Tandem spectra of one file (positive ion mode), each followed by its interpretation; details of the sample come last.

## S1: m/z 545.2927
70.0654 ... 5% (C4H8N+); 74.0605 ... 9% (C3H8NO+); 86.0611 ... 5% (C4H8NO+); 119.0824 ... 26% (C4H11N2O2+); 129.1021 ... 5% (C6H13N2O+); 153.1031 ... 4% (C8H13N2O+); 155.0806 ... 9%; 171.0760 ... 20% (C7H11N2O3+); 171.1131 ... 13% (C8H15N2O2+); 186.0874 ... 6% (C7H12N3O3+); 187.0703 ... 6%; 187.1120 ... 6% (C13H15O+); 195.0770 ... 20% (C9H11N2O3+); 199.1081 ... 14% (C9H15N2O3+); 202.1184 ... 20% (C8H16N3O3+); 212.1048 ... 7%; 213.0864 ... 10%; 215.1393 ... 95% (C10H19N2O3+); 216.1433 ... 17%; 230.1131 ... 100%; 231.1159 ... 14%; 242.1118 ... 9%; 247.1099 ... 12% (C13H15N2O3+); 252.0962 ... 8%; 269.1302 ... 7% (C16H17N2O2+); 287.1402 ... 5% (C16H19N2O3+); 296.1248 ... 6% (C13H18N3O5+); 298.1771 ... 8% (C14H24N3O4+); 304.1335 ... 5%; 313.1487 ... 5%; 316.1886 ... 22% (C14H26N3O5+); 331.1591 ... 26% (C8H23N6O8+); 332.1641 ... 9%; 375.1519 ... 18% (C14H23N4O8+); 376.1581 ... 4%; 527.2871 ... 8% (C23H39N6O8+ loss of H2O)
What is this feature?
Ion C23H41N6O9+, likely [M+H]+ of C23H40N6O9; structure open. Likely class: Carboxylic acids and derivatives. Retention time: 1.2 min.
Candidates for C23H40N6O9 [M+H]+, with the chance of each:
CC(C)C(NC(=O)C1CCCN1C(=O)C(NC(=O)C(CCC(N)=O)NC(=O)C(N)C(C)O)C(C)O)C(=O)O (in silico), p=22%
other, p=78%

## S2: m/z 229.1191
70.0661 ... 51% (C4H8N+); 72.0818 ... 38% (C4H10N+); 84.0456 ... 100% (C4H6NO+); 85.0459 ... 8%; 86.0967 ... 33% (C5H12N+); 110.0960 ... 4%; 113.1086 ... 11% (C6H13N2+); 116.0708 ... 36% (C5H10NO2+); 118.0866 ... 8% (C5H12NO2+); 125.0721 ... 4%; 126.0871 ... 4%; 138.0941 ... 9%; 141.1024 ... 10% (C7H13N2O+ loss of C3H4O3); 142.1058 ... 3%; 181.0978 ... 5% (C9H13N2O2+ loss of CH4O2); 183.1134 ... 8% (C9H15N2O2+ loss of CH2O2)
Annotation?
The ion is C10H17N2O4+. Likely class: Carboxylic acids and derivatives. Retention time: 1.0 min.
Candidates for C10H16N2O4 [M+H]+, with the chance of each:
Pyroglutamylvaline, CC(C)C(NC(=O)C1CCC(=O)N1)C(=O)O, p=29%
3-(3,6-dioxo-5-propan-2-ylpiperazin-2-yl)propanoic acid, CC(C)C1NC(=O)C(CCC(=O)O)NC1=O, p=7%
other, p=64%

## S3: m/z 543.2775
70.0657 ... 20% (C4H8N+); 86.0609 ... 12% (C4H8NO+); 115.0870 ... 26% (C5H11N2O+); 120.0805 ... 21% (C8H10N+); 129.1018 ... 12% (C6H13N2O+); 130.0500 ... 9% (C5H8NO3+); 143.0810 ... 9% (C6H11N2O2+); 143.1174 ... 13% (C7H15N2O+); 145.0974 ... 6% (C6H13N2O2+); 147.0752 ... 7%; 155.0818 ... 9% (C7H11N2O2+); 159.0757 ... 7%; 171.0789 ... 14% (C10H9N3+•); 177.1026 ... 20% (C10H13N2O+); 187.0720 ... 12%; 187.1085 ... 9% (C8H15N2O3+); 198.1236 ... 17% (C9H16N3O2+); 215.1420 ... 8%; 216.1297 ... 7%; 226.1187 ... 71% (C10H16N3O3+); 227.1249 ... 7%; 241.0809 ... 15%; 242.1517 ... 9% (C11H20N3O3+); 244.1283 ... 22%; 258.1086 ... 30% (C10H16N3O5+); 259.0942 ... 23%; 260.0930 ... 6%; 260.1219 ... 6% (C5H18N5O7+); 276.1190 ... 42% (C10H18N3O6+); 300.1571 ... 6% (C13H22N3O5+); 302.1708 ... 11% (C13H24N3O5+); 356.1485 ... 38%; 357.1629 ... 7% (C11H25N4O9+); 373.1711 ... 100%; 374.1764 ... 24%; 412.2167 ... 8%
Annotation?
Ion C23H39N6O9+, likely [M+H]+ of C23H38N6O9; structure open. Retention time: 2.2 min.

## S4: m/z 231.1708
69.0685 ... 5%; 70.0670 ... 32%; 72.0818 ... 26% (C4H10N+); 84.0450 ... 78% (C4H6NO+); 86.0966 ... 100% (C5H12N+); 116.0696 ... 39%; 118.0866 ... 12% (C5H12NO2+); 119.0896 ... 4%; 155.0834 ... 4%; 183.1165 ... 7%
Best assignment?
Ion C11H23N2O3+, likely [M+H]+ of C11H22N2O3; structure open. Likely class: Carboxylic acids and derivatives. Retention time: 0.9 min.

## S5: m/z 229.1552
70.0661 ... 83% (C4H8N+); 84.0463 ... 10%; 84.0813 ... 15% (C5H10N+); 85.0407 ... 17% (C3H5N2O+); 86.0429 ... 5%; 86.0982 ... 30%; 96.0808 ... 13% (C6H10N+); 110.0713 ... 10%; 113.0315 ... 12%; 113.1078 ... 51% (C6H13N2+); 114.1122 ... 5%; 123.0946 ... 4%; 124.0767 ... 4% (C7H10NO+); 141.1027 ... 100% (C7H13N2O+ loss of C4H8O2); 141.9498 ... 4%; 142.1057 ... 16%; 152.9519 ... 4%; 157.0188 ... 5%; 169.0971 ... 6% (C8H13N2O2+ loss of C3H8O); 181.0969 ... 14% (C9H13N2O2+ loss of C2H8O); 211.1086 ... 12%; 212.1130 ... 7%; 229.1546 ... 4% (precursor)
Annotation?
The ion is C11H21N2O3+. Likely class: Carboxylic acids and derivatives. May be an in-source fragment. Retention time: 0.7 min.

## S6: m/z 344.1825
70.0661 ... 58% (C4H8N+); 72.0828 ... 8%; 84.0449 ... 15% (C4H6NO+); 84.0821 ... 10% (C5H10N+); 86.0963 ... 15% (C5H12N+); 102.0555 ... 14% (C4H8NO2+); 110.0713 ... 23% (C5H8N3+); 118.0873 ... 17% (C5H12NO2+); 120.0799 ... 6% (C8H10N+); 127.0850 ... 10%; 129.1032 ... 14% (C6H13N2O+); 130.0520 ... 5%; 130.1034 ... 5%; 132.1038 ... 5%; 141.0650 ... 5% (C6H9N2O2+); 143.0820 ... 10% (C6H11N2O2+); 143.1165 ... 6%; 152.0690 ... 4%; 155.1212 ... 5%; 156.0785 ... 8%; 171.0779 ... 8% (C7H11N2O3+); 173.0925 ... 11% (C7H13N2O3+); 176.1191 ... 5% (C10H14N3+); 181.1005 ... 6% (C14H13+); 183.1128 ... 68% (C9H15N2O2+); 184.1174 ... 6%; 196.0610 ... 4% (C9H10NO4+); 199.1078 ... 100% (C9H15N2O3+); 200.1129 ... 5%; 201.1208 ... 4%; 211.1102 ... 5%; 215.1393 ... 8% (C10H19N2O3+); 227.1057 ... 34% (C13H13N3O+•); 229.1188 ... 34% (C10H17N2O4+); 229.1530 ... 4%; 247.1241 ... 5%
What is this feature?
Ion C15H26N3O6+, likely [M+H]+ of C15H25N3O6; structure open. Retention time: 0.8 min.
Candidates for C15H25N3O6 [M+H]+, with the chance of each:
Pro-Glu-Val, CC(C)C(NC(=O)C(CCC(=O)O)NC(=O)C1CCCN1)C(=O)O, p=20%
other, p=80%

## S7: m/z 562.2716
72.0826 ... 12%; 86.0972 ... 42% (C5H12N+); 129.1020 ... 17% (C6H13N2O+); 136.0770 ... 10% (C8H10NO+); 141.1013 ... 11%; 142.1236 ... 11% (C8H16NO+); 155.0821 ... 11% (C7H11N2O2+); 157.0994 ... 13%; 157.1346 ... 23% (C8H17N2O+); 171.0781 ... 17% (C7H11N2O3+); 173.1298 ... 91% (C8H17N2O2+); 185.0904 ... 19% (C6H11N5O2+•); 185.1312 ... 16%; 187.1073 ... 38% (C8H15N2O3+); 187.1449 ... 75% (C9H19N2O2+); 197.1287 ... 100% (C10H17N2O2+); 198.1322 ... 13%; 201.1235 ... 30% (C9H17N2O3+); 215.1014 ... 52% (C7H13N5O3+•); 215.1396 ... 68% (C10H19N2O3+); 231.0653 ... 17% (C13H11O4+); 244.1301 ... 11% (C10H18N3O4+); 249.0729 ... 67% (C8H13N2O7+); 250.0756 ... 12%; 268.1313 ... 15%; 286.1389 ... 11% (C12H20N3O5+); 296.1997 ... 34%; 304.1511 ... 68% (C12H22N3O6+); 305.1553 ... 17%; 316.1518 ... 26% (C13H22N3O6+); 330.1292 ... 11% (C13H20N3O7+); 337.1024 ... 13% (C10H17N4O9+); 348.1410 ... 44% (C13H22N3O8+); 429.2351 ... 12%; 436.2178 ... 11%; 562.2752 ... 11% (precursor)
Annotation?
Ion C23H40N5O11+, likely [M+H]+ of C23H39N5O11; structure open. Likely class: Carboxylic acids and derivatives. Retention time: 2.2 min.

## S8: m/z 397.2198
70.0659 ... 8% (C4H8N+); 84.0439 ... 5% (C4H6NO+); 86.0962 ... 16% (C5H12N+); 110.0715 ... 100% (C5H8N3+); 111.0744 ... 6%; 112.0863 ... 5% (C5H10N3+); 120.0815 ... 8% (C8H10N+); 122.0696 ... 4%; 127.0875 ... 6% (C6H11N2O+); 129.1034 ... 3%; 136.0755 ... 6% (C8H10NO+); 143.1182 ... 18% (C7H15N2O+); 155.0812 ... 10% (C7H11N2O2+); 156.0770 ... 9% (C6H10N3O2+); 166.0609 ... 6% (C7H8N3O2+); 166.0838 ... 4%; 173.1275 ... 4%; 181.1064 ... 8%; 209.1026 ... 11% (C9H13N4O2+); 227.1143 ... 49% (C9H15N4O3+); 228.1203 ... 5%; 245.1421 ... 6%; 290.1624 ... 9% (C14H20N5O2+); 308.1734 ... 4% (C14H22N5O3+ loss of C3H7NO2); 362.1840 ... 3%; 397.2182 ... 4% (precursor)
What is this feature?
Ion C17H29N6O5+, likely [M+H]+ of C17H28N6O5; structure open. Likely class: Polypeptides. Retention time: 0.5 min.
Candidates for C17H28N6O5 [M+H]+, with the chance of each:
CC(C)CC(NC(=O)CN)C(=O)NC(Cc1cnc[nH]1)C(=O)NC(C)C(=O)O (in silico), p=12%
CCC(C)C(NC(=O)CN)C(=O)NC(Cc1cnc[nH]1)C(=O)NC(C)C(=O)O (in silico), p=10%
other, p=78%

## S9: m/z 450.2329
70.0678 ... 5%; 86.0591 ... 7%; 110.0725 ... 6% (C5H8N3+); 120.0819 ... 7% (C8H10N+); 127.0411 ... 5% (C9H5N+•); 129.1028 ... 15% (C6H13N2O+); 130.0520 ... 5% (C8H6N2+•); 136.0749 ... 6%; 138.0527 ... 5% (C5H9NNaO2+); 143.0835 ... 5%; 143.1161 ... 9%; 147.0780 ... 6%; 155.0816 ... 6% (C7H11N2O2+); 156.0687 ... 8% (C10H8N2+•); 164.0722 ... 6% (C9H10NO2+); 169.0626 ... 5%; 169.1321 ... 6% (C7H18N2NaO+); 171.0750 ... 6% (C5H12N2NaO3+); 188.0703 ... 6% (C11H10NO2+); 189.0878 ... 14%; 205.0956 ... 7% (C9H14N2NaO2+); 225.1236 ... 25% (C11H17N2O3+); 261.1202 ... 6%; 266.1173 ... 7% (C17H16NO2+); 303.1810 ... 6%; 304.1594 ... 9% (C9H23N5NaO5+); 322.1758 ... 49%; 323.1783 ... 11%; 324.1774 ... 5%; 341.1488 ... 5%; 364.1886 ... 8% (C18H26N3O5+ loss of CH7N2NaO); 405.2088 ... 32% (C18H30N4NaO5+ loss of CH3NO); 406.2181 ... 11% (C18H31N4NaO5+•); 433.2199 ... 6%; 434.2076 ... 9%; 450.2332 ... 100% (precursor)
Annotation?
Ion C19H33N5NaO6+, likely [M+Na]+ of C19H33N5O6; structure open. Likely class: Polypeptides. This ion alone may not settle the call. Retention time: 1.1 min.

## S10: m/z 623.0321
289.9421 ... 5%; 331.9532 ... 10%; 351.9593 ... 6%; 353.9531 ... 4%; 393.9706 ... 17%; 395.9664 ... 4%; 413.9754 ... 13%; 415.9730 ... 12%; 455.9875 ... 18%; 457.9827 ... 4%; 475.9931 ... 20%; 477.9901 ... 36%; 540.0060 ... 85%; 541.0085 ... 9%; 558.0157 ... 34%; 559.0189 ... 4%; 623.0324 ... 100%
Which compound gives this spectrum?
Unassigned. Retention time: 1.4 min.

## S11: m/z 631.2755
129.1027 ... 9% (C6H13N2O+); 166.0536 ... 19% (C5H12NO3S+); 199.1083 ... 20% (C9H15N2O3+); 209.0926 ... 5% (C10H13N2O3+); 222.1232 ... 4%; 240.1353 ... 7% (C11H18N3O3+); 263.1068 ... 100%; 264.1093 ... 13%; 265.1058 ... 5%; 351.1680 ... 5%; 369.1768 ... 7%; 374.1379 ... 10%; 392.1489 ... 4%; 567.2760 ... 5% (C25H39N6O9+ loss of CH4OS); 631.2744 ... 38% (precursor)
Annotation?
Ion C26H43N6O10S+, likely [M+H]+ of C26H42N6O10S; structure open. Likely class: Polypeptides. Retention time: 0.5 min.
Candidates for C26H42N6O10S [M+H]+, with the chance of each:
CS(=O)CCC(NC(=O)C1CCCN1C(=O)C(CCC(=O)O)NC(=O)C(CCCCN)NC(=O)C1CCC(=O)N1)C(=O)O (in silico), p=23%
other, p=77%

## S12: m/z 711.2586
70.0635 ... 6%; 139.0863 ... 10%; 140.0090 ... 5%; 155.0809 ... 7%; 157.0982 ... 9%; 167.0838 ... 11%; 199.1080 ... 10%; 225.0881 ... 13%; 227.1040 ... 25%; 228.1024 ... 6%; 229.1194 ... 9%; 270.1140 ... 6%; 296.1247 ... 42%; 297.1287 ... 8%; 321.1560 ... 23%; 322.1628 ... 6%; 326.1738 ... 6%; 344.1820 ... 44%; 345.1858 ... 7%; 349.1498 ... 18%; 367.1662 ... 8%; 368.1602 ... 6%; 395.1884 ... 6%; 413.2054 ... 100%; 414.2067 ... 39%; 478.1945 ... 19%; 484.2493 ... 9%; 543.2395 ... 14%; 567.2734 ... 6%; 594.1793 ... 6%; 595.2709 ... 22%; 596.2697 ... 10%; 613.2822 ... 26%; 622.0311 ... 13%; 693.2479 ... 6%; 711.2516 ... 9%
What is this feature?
Unassigned. Retention time: 1.5 min.

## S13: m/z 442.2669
70.0661 ... 13% (C4H8N+); 86.0966 ... 7% (C5H12N+); 129.1021 ... 5% (C6H13N2O+); 130.0507 ... 10% (C5H8NO3+); 133.0615 ... 9% (C4H9N2O3+); 147.0776 ... 21% (C5H11N2O3+); 169.1347 ... 3%; 173.1292 ... 12% (C8H17N2O2+); 185.1648 ... 10% (C10H21N2O+); 188.0712 ... 3%; 213.0890 ... 16% (C9H13N2O4+); 227.1007 ... 4%; 230.1139 ... 100% (C9H16N3O4+); 231.1184 ... 9%; 244.1300 ... 50% (C10H18N3O4+); 245.1321 ... 5%
Best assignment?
Ion C20H36N5O6+, likely [M+H]+ of C20H35N5O6; structure open. Retention time: 1.0 min.
Candidates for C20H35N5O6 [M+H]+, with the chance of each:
CCC(C)C(N)C(=O)NC(C(=O)N1CCCC1C(=O)NC(CC(N)=O)C(=O)O)C(C)C (in silico), p=8%
CC(C)CC(N)C(=O)NC(C(=O)N1CCCC1C(=O)NC(CC(N)=O)C(=O)O)C(C)C (in silico), p=4%
other, p=88%

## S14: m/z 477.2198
84.0811 ... 19% (C5H10N+); 86.0978 ... 16% (C5H12N+); 101.0722 ... 13% (C4H9N2O+); 102.0528 ... 14%; 118.0882 ... 21%; 120.0841 ... 7%; 129.1017 ... 30% (C6H13N2O+); 136.0770 ... 13% (C8H10NO+); 140.0716 ... 39% (C7H10NO2+); 143.0782 ... 7%; 143.1144 ... 8%; 147.0769 ... 8% (C5H11N2O3+); 155.0839 ... 11%; 159.0775 ... 16% (C6H11N2O3+); 169.0988 ... 7% (C8H13N2O2+); 171.0766 ... 17% (C7H11N2O3+); 183.1134 ... 36% (C9H15N2O2+); 185.0918 ... 22% (C8H13N2O3+); 186.0759 ... 10% (C8H12NO4+); 186.1262 ... 7%; 187.1082 ... 8% (C8H15N2O3+); 203.1028 ... 100% (C8H15N2O4+); 211.1102 ... 10% (C13H13N3+•); 213.0883 ... 14% (C9H13N2O4+); 217.0832 ... 9% (C8H13N2O5+); 229.1195 ... 72% (C10H17N2O4+); 230.1248 ... 8%; 231.0979 ... 73% (C9H15N2O5+); 232.1011 ... 8%; 244.0947 ... 10%; 245.1108 ... 11% (C5H17N4O7+); 247.1284 ... 12% (C10H19N2O5+); 259.0944 ... 15% (C10H15N2O6+); 288.1192 ... 7% (C11H18N3O6+); 360.1431 ... 8% (C14H22N3O8+); 407.1543 ... 20%
What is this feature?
Ion C19H33N4O10+, likely [M+H]+ of C19H32N4O10; structure open. Retention time: 0.7 min.

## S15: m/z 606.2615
84.0446 ... 9% (C4H6NO+); 86.0967 ... 9% (C5H12N+); 101.0706 ... 13% (C4H9N2O+); 102.0568 ... 18%; 110.0706 ... 9% (C5H8N3+); 127.0879 ... 14% (C6H11N2O+); 129.1021 ... 13% (C6H13N2O+); 140.0717 ... 15% (C7H10NO2+); 145.0976 ... 9% (C6H13N2O2+); 155.0817 ... 22% (C7H11N2O2+); 159.0778 ... 10% (C6H11N2O3+); 168.0685 ... 9%; 169.1373 ... 9%; 171.0778 ... 40% (C7H11N2O3+); 181.0621 ... 9% (C8H9N2O3+); 185.0934 ... 16% (C8H13N2O3+); 187.1135 ... 10% (C13H15O+); 197.1294 ... 21% (C10H17N2O2+); 203.1037 ... 100% (C8H15N2O4+); 217.0827 ... 52% (C8H13N2O5+); 231.0983 ... 66% (C9H15N2O5+); 243.1346 ... 32% (C11H19N2O4+); 244.1300 ... 54% (C10H18N3O4+); 245.0773 ... 58% (C9H13N2O6+); 246.0817 ... 14%; 268.1284 ... 11% (C12H18N3O4+); 298.1393 ... 10% (C13H20N3O5+); 328.1156 ... 12% (C13H18N3O7+); 346.1229 ... 39%; 358.1610 ... 9% (C15H24N3O7+); 376.1712 ... 15%; 415.2041 ... 10% (C14H31N4O10+); 454.2233 ... 11% (C21H32N3O8+); 457.1580 ... 15% (C18H25N4O10+); 475.1718 ... 14%; 476.1734 ... 10%
What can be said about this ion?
Ion C24H40N5O13+, likely [M+H]+ of C24H39N5O13; structure open. Retention time: 2.2 min.
Candidates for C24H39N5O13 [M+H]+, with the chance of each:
CCC(C)C(NC(=O)C(CCC(=O)O)NC(=O)C(CC(=O)O)NC(=O)C(CCC(=O)O)NC(=O)C(N)C(C)O)C(=O)O (in silico), p=6%
CC(C)CC(NC(=O)C(CCC(=O)O)NC(=O)C(CC(=O)O)NC(=O)C(CCC(=O)O)NC(=O)C(N)C(C)O)C(=O)O (in silico), p=4%
other, p=90%

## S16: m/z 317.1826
70.0658 ... 34% (C4H8N+); 72.0815 ... 56% (C4H10N+); 84.0453 ... 38% (C4H6NO+); 84.0811 ... 42% (C5H10N+); 84.9608 ... 13%; 86.0969 ... 81% (C5H12N+); 102.0547 ... 15% (C4H8NO2+); 105.0326 ... 9%; 110.0720 ... 52% (C5H8N3+); 112.0869 ... 11% (C5H10N3+); 120.0753 ... 11%; 127.0885 ... 9%; 129.1031 ... 47% (C6H13N2O+); 130.0500 ... 100% (C5H8NO3+); 130.0863 ... 14% (C6H12NO2+); 136.0757 ... 44% (C8H10NO+); 143.1181 ... 98% (C7H15N2O+); 147.0765 ... 39% (C5H11N2O3+); 148.0621 ... 19% (C5H10NO4+); 149.0606 ... 21% (C9H9O2+); 156.0814 ... 13% (C11H10N+); 157.1357 ... 11%; 162.9742 ... 26%; 165.0534 ... 9%; 171.1104 ... 8%; 171.1496 ... 22% (C9H19N2O+); 173.1303 ... 13% (C8H17N2O2+); 175.1199 ... 20% (C6H15N4O2+); 180.9852 ... 39%; 181.9947 ... 11%; 182.0835 ... 10% (C12H10N2+•); 196.9557 ... 9%; 198.9947 ... 32%; 219.1348 ... 9% (C9H19N2O4+ loss of C4H6N2O); 233.1316 ... 9%; 261.1226 ... 10%
What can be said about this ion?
Ion C13H25N4O5+, likely [M+H]+ of C13H24N4O5; structure open. Retention time: 0.5 min.

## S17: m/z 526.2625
84.0452 ... 5% (C4H6NO+); 86.0958 ... 12% (C5H12N+); 110.0714 ... 68% (C5H8N3+); 111.0748 ... 3%; 127.0889 ... 9%; 129.1036 ... 10% (C6H13N2O+); 147.0766 ... 6% (C5H11N2O3+); 155.0830 ... 5% (C7H11N2O2+); 156.0764 ... 9% (C6H10N3O2+); 159.0759 ... 7%; 166.0622 ... 7% (C7H8N3O2+); 169.0633 ... 9%; 171.0777 ... 3%; 181.1084 ... 8%; 187.0709 ... 14% (C7H11N2O4+); 204.1172 ... 3%; 209.1038 ... 12%; 223.1571 ... 4% (C11H19N4O+); 227.1149 ... 100%; 228.1162 ... 8%; 229.1550 ... 7% (C11H21N2O3+); 230.1403 ... 5%; 234.1230 ... 4%; 244.1695 ... 6% (C16H22NO+); 341.1766 ... 4%; 341.2201 ... 10%; 391.2127 ... 7%; 397.2128 ... 4%; 409.2254 ... 4%; 410.2164 ... 3%; 419.2011 ... 9%; 437.2135 ... 14% (C19H29N6O6+ loss of C3H7NO2); 438.2129 ... 4% (C18H28N7O6+ loss of C4H8O2); 468.2468 ... 4%; 508.2544 ... 11% (C22H34N7O7+ loss of H2O); 526.2614 ... 44% (precursor)
Identity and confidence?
Ion C22H36N7O8+, likely [M+H]+ of C22H35N7O8; structure open. Likely class: Polypeptides. Retention time: 0.8 min.
Candidates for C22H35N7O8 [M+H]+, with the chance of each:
CCC(C)C(NC(=O)CNC(=O)C(N)CCC(=O)O)C(=O)NC(Cc1cnc[nH]1)C(=O)NC(C)C(=O)O (in silico), p=14%
CC(C)CC(NC(=O)CNC(=O)C(N)CCC(=O)O)C(=O)NC(Cc1cnc[nH]1)C(=O)NC(C)C(=O)O, p=8%
other, p=78%

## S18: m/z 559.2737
86.0608 ... 17% (C4H8NO+); 86.0965 ... 22% (C5H12N+); 127.0887 ... 10%; 129.1016 ... 13%; 143.0827 ... 32% (C6H11N2O2+); 147.0758 ... 24%; 147.1140 ... 7% (C6H15N2O2+); 155.0807 ... 9%; 159.0778 ... 18% (C6H11N2O3+); 171.0765 ... 100% (C7H11N2O3+); 171.1133 ... 9% (C8H15N2O2+); 172.0782 ... 10%; 173.1289 ... 9% (C8H17N2O2+); 187.1091 ... 19% (C8H15N2O3+); 188.1010 ... 16%; 203.1414 ... 18% (C12H17N3+•); 216.0810 ... 7% (C16H10N+); 242.1122 ... 10%; 244.0919 ... 8%; 244.1290 ... 40% (C10H18N3O4+); 244.1689 ... 9%; 256.1677 ... 24%; 260.1603 ... 8% (C11H22N3O4+); 266.1129 ... 9%; 270.1482 ... 7%; 284.1615 ... 44% (C13H22N3O4+); 300.1247 ... 7%; 315.1647 ... 7%; 357.1752 ... 15%; 358.1571 ... 7% (C10H24N5O9+); 373.2085 ... 89%; 374.2200 ... 16%; 410.2012 ... 9% (C17H32NO10+); 442.2351 ... 10%; 470.2249 ... 8% (C20H32N5O8+ loss of C3H7NO2); 556.2849 ... 7%
What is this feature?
Ion C23H39N6O10+, likely [M+H]+ of C23H38N6O10; structure open. Retention time: 1.3 min.

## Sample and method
Organism or sample type: Akkermansia muciniphila
Mass spectrometer: impact HD
Preparation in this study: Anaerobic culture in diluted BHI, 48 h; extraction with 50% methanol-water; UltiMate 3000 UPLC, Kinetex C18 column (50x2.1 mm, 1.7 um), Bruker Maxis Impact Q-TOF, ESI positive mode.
Time: 48 h
Medium: diluted BHI
Strain: ATCC BAA-835
Extract: methanol-water (1:1)
Treatment: no compound mix (control)
Setting: anaerobic
Material: bacterial culture
Title: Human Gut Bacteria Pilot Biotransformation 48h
